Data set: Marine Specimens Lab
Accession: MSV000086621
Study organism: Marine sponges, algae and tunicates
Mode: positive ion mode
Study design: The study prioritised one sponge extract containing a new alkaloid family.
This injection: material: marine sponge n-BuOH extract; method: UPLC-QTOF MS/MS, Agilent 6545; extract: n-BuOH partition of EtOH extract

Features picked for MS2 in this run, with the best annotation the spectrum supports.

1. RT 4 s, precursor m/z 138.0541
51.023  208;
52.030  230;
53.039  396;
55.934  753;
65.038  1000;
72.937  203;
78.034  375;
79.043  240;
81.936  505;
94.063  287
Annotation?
Ion formula C7H8NO2+; adduct and structure open. Likely class: Pyridines and derivatives.
Peaks: 78.034 C5H4N+ (C2H4O2 lost) | 65.038 C5H5+ (C2H3NO2 lost) | 53.039 C4H5+ (C3H3NO2 lost) | 51.023 C4H3+ (C3H5NO2 lost)

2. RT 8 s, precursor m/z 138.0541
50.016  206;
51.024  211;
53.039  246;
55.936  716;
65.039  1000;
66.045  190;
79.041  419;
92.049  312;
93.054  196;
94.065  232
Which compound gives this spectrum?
Ion formula C7H8NO2+; adduct and structure open. Likely class: Pyridines and derivatives.
Peaks: 94.065 C6H8N+ (CO2 lost) | 92.049 C6H6N+ (CH2O2 lost) | 65.039 C5H5+ (C2H3NO2 lost) | 53.039 C4H5+ (C3H3NO2 lost) | 51.024 C4H3+ (C3H5NO2 lost)

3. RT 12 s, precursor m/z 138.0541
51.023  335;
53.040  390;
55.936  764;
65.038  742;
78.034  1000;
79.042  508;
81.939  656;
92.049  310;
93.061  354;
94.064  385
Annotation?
Ion formula C7H8NO2+; adduct and structure open. Likely class: Pyridines and derivatives.
Peaks: 94.064 C6H8N+ (CO2 lost) | 92.049 C6H6N+ (CH2O2 lost) | 78.034 C5H4N+ (C2H4O2 lost) | 65.038 C5H5+ (C2H3NO2 lost) | 53.040 C4H5+ (C3H3NO2 lost) | 51.023 C4H3+ (C3H5NO2 lost)

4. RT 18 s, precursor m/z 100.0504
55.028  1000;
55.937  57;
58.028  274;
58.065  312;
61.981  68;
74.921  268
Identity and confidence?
Likely formula C3H5N3O ([M+H]+, ion C3H6N3O+).
Peaks: 58.028 C2H4NO+ (CH2N2 lost) | 55.028 C2H3N2+ (CH3NO lost)
Chance of each structure for C3H5N3O [M+H]+: 5-amino-1H-imidazol-4-ol, Nc1[nH]cnc1O (0.05) | 2-amino-1,4-dihydroimidazol-5-one, NC1=NC(=O)CN1 (0.05) | other (0.90)

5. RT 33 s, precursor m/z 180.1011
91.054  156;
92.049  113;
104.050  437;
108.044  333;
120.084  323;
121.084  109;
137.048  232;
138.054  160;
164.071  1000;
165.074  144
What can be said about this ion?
Likely formula C10H13NO2 ([M+H]+, ion C10H14NO2+).
Peaks: 164.071 C9H10NO2+ (CH4 lost) | 138.054 C7H8NO2+ (C3H6 lost) | 108.044 C6H6NO+ (C4H8O lost) | 104.050 C7H6N+ (C3H8O2 lost) | 92.049 C6H6N+ (C4H8O2 lost) | 91.054 C7H7+ (C3H7NO2 lost)

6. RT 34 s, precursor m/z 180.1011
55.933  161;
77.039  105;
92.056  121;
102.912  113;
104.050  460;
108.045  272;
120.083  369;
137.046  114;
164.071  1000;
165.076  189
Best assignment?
Likely formula C10H13NO2 ([M+H]+, ion C10H14NO2+).
Peaks: 164.071 C9H10NO2+ (CH4 lost) | 108.045 C6H6NO+ (C4H8O lost) | 104.050 C7H6N+ (C3H8O2 lost) | 77.039 C6H5+

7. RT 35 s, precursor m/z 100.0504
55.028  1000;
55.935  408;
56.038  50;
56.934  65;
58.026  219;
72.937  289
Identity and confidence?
Likely formula C3H5N3O ([M+H]+, ion C3H6N3O+).
Peaks: 55.028 C2H3N2+ (CH3NO lost)
Chance of each structure for C3H5N3O [M+H]+: 5-amino-1H-imidazol-4-ol, Nc1[nH]cnc1O (0.23) | 2-amino-1,4-dihydroimidazol-5-one, NC1=NC(=O)CN1 (0.10) | other (0.67)

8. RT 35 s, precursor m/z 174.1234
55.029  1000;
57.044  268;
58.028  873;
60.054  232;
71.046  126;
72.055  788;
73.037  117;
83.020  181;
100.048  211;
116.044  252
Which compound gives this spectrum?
Likely formula C7H15N3O2 ([M+H]+, ion C7H16N3O2+).
Peaks: 116.044 C3H6N3O2+ (C4H10 lost) | 58.028 C2H4NO+ | 57.044 C2H5N2+ | 55.029 C2H3N2+
Chance of each structure for C7H15N3O2 [M+H]+: butyl 2-(diaminomethylideneamino)acetate, CCCCOC(=O)CN=C(N)N (0.30) | tert-butyl 2-(diaminomethylideneamino)acetate, CC(C)(C)OC(=O)CN=C(N)N (0.29) | other (0.41)

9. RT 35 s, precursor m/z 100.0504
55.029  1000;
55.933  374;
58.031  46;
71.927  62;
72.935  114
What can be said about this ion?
Likely formula C3H5N3O ([M+H]+, ion C3H6N3O+).
Peaks: 55.029 C2H3N2+ (CH3NO lost)
Chance of each structure for C3H5N3O [M+H]+: 5-amino-1H-imidazol-4-ol, Nc1[nH]cnc1O (0.23) | 2-amino-1,4-dihydroimidazol-5-one, NC1=NC(=O)CN1 (0.10) | other (0.67)

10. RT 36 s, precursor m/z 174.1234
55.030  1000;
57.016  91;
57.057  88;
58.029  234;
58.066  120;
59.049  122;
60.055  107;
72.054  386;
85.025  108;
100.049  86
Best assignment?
Likely formula C7H15N3O2 ([M+H]+, ion C7H16N3O2+).
Peaks: 100.049 C3H6N3O+ (C4H10O lost) | 59.049 C3H7O+ | 58.066 C3H8N+ | 58.029 C2H4NO+ | 55.030 C2H3N2+
Chance of each structure for C7H15N3O2 [M+H]+: butyl 2-(diaminomethylideneamino)acetate, CCCCOC(=O)CN=C(N)N (0.30) | tert-butyl 2-(diaminomethylideneamino)acetate, CC(C)(C)OC(=O)CN=C(N)N (0.29) | other (0.41)

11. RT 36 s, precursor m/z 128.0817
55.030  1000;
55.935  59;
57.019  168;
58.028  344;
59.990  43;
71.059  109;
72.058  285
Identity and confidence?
Likely formula C5H9N3O ([M+H]+, ion C5H10N3O+).
Peaks: 71.059 C3H7N2+ (C2H3NO lost) | 58.028 C2H4NO+ (C3H6N2 lost) | 55.030 C2H3N2+ (C3H7NO lost)

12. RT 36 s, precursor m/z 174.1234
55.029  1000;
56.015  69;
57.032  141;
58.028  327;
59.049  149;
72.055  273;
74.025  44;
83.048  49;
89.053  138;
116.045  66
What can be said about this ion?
Likely formula C7H15N3O2 ([M+H]+, ion C7H16N3O2+).
Peaks: 116.045 C3H6N3O2+ (C4H10 lost) | 83.048 C5H7O+ (C2H9N3O lost) | 74.025 C2H4NO2+ | 59.049 C3H7O+ | 58.028 C2H4NO+ | 55.029 C2H3N2+
Chance of each structure for C7H15N3O2 [M+H]+: butyl 2-(diaminomethylideneamino)acetate, CCCCOC(=O)CN=C(N)N (0.30) | tert-butyl 2-(diaminomethylideneamino)acetate, CC(C)(C)OC(=O)CN=C(N)N (0.29) | other (0.41)

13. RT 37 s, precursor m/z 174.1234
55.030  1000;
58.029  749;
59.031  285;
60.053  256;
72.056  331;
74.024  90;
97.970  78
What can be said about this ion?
Likely formula C7H15N3O2 ([M+H]+, ion C7H16N3O2+).
Peaks: 74.024 C2H4NO2+ | 58.029 C2H4NO+ | 55.030 C2H3N2+
Chance of each structure for C7H15N3O2 [M+H]+: butyl 2-(diaminomethylideneamino)acetate, CCCCOC(=O)CN=C(N)N (0.30) | tert-butyl 2-(diaminomethylideneamino)acetate, CC(C)(C)OC(=O)CN=C(N)N (0.29) | other (0.41)

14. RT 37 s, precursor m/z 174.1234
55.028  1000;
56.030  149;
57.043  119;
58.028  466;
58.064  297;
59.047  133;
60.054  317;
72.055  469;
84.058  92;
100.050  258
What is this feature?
Likely formula C7H15N3O2 ([M+H]+, ion C7H16N3O2+).
Peaks: 100.050 C3H6N3O+ (C4H10O lost) | 58.064 C3H8N+ | 58.028 C2H4NO+ | 57.043 C2H5N2+ | 55.028 C2H3N2+
Chance of each structure for C7H15N3O2 [M+H]+: butyl 2-(diaminomethylideneamino)acetate, CCCCOC(=O)CN=C(N)N (0.30) | tert-butyl 2-(diaminomethylideneamino)acetate, CC(C)(C)OC(=O)CN=C(N)N (0.29) | other (0.41)

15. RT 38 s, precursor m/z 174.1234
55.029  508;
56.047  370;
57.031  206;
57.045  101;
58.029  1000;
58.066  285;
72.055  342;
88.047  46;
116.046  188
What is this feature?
Likely formula C7H15N3O2 ([M+H]+, ion C7H16N3O2+).
Peaks: 116.046 C3H6N3O2+ (C4H10 lost) | 58.066 C3H8N+ | 58.029 C2H4NO+ | 57.045 C2H5N2+ | 55.029 C2H3N2+
Chance of each structure for C7H15N3O2 [M+H]+: butyl 2-(diaminomethylideneamino)acetate, CCCCOC(=O)CN=C(N)N (0.30) | tert-butyl 2-(diaminomethylideneamino)acetate, CC(C)(C)OC(=O)CN=C(N)N (0.29) | other (0.41)

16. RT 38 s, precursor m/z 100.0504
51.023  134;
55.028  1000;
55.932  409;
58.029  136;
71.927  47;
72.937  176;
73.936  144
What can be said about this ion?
Likely formula C3H5N3O ([M+H]+, ion C3H6N3O+).
Peaks: 58.029 C2H4NO+ (CH2N2 lost) | 55.028 C2H3N2+ (CH3NO lost)
Chance of each structure for C3H5N3O [M+H]+: 5-amino-1H-imidazol-4-ol, Nc1[nH]cnc1O (0.06) | 2-amino-1,4-dihydroimidazol-5-one, NC1=NC(=O)CN1 (0.05) | other (0.89)

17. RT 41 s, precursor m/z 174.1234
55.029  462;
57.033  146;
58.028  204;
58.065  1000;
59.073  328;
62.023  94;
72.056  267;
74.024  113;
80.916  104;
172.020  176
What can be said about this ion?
Ion formula C7H16N3O2+; adduct and structure open. Likely class: Carboxylic acids and derivatives.
Peaks: 74.024 C2H4NO2+ | 62.023 CH4NO2+ | 58.065 C3H8N+ | 58.028 C2H4NO+ | 55.029 C2H3N2+

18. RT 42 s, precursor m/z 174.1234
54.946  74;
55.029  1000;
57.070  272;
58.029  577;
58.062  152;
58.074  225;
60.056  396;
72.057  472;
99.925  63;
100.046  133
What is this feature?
Likely formula C7H15N3O2 ([M+H]+, ion C7H16N3O2+).
Peaks: 58.029 C2H4NO+ | 57.070 C4H9+ | 55.029 C2H3N2+
Chance of each structure for C7H15N3O2 [M+H]+: butyl 2-(diaminomethylideneamino)acetate, CCCCOC(=O)CN=C(N)N (0.30) | tert-butyl 2-(diaminomethylideneamino)acetate, CC(C)(C)OC(=O)CN=C(N)N (0.29) | other (0.41)

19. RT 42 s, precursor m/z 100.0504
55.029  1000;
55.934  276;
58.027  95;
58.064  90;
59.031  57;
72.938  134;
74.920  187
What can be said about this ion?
Likely formula C3H5N3O ([M+H]+, ion C3H6N3O+).
Peaks: 55.029 C2H3N2+ (CH3NO lost)
Chance of each structure for C3H5N3O [M+H]+: 5-amino-1H-imidazol-4-ol, Nc1[nH]cnc1O (0.23) | 2-amino-1,4-dihydroimidazol-5-one, NC1=NC(=O)CN1 (0.10) | other (0.67)

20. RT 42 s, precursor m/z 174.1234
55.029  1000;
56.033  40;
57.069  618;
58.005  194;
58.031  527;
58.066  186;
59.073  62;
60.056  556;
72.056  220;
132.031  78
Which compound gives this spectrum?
Likely formula C7H15N3O2 ([M+H]+, ion C7H16N3O2+).
Peaks: 58.066 C3H8N+ | 57.069 C4H9+ | 55.029 C2H3N2+
Chance of each structure for C7H15N3O2 [M+H]+: butyl 2-(diaminomethylideneamino)acetate, CCCCOC(=O)CN=C(N)N (0.30) | tert-butyl 2-(diaminomethylideneamino)acetate, CC(C)(C)OC(=O)CN=C(N)N (0.29) | other (0.41)
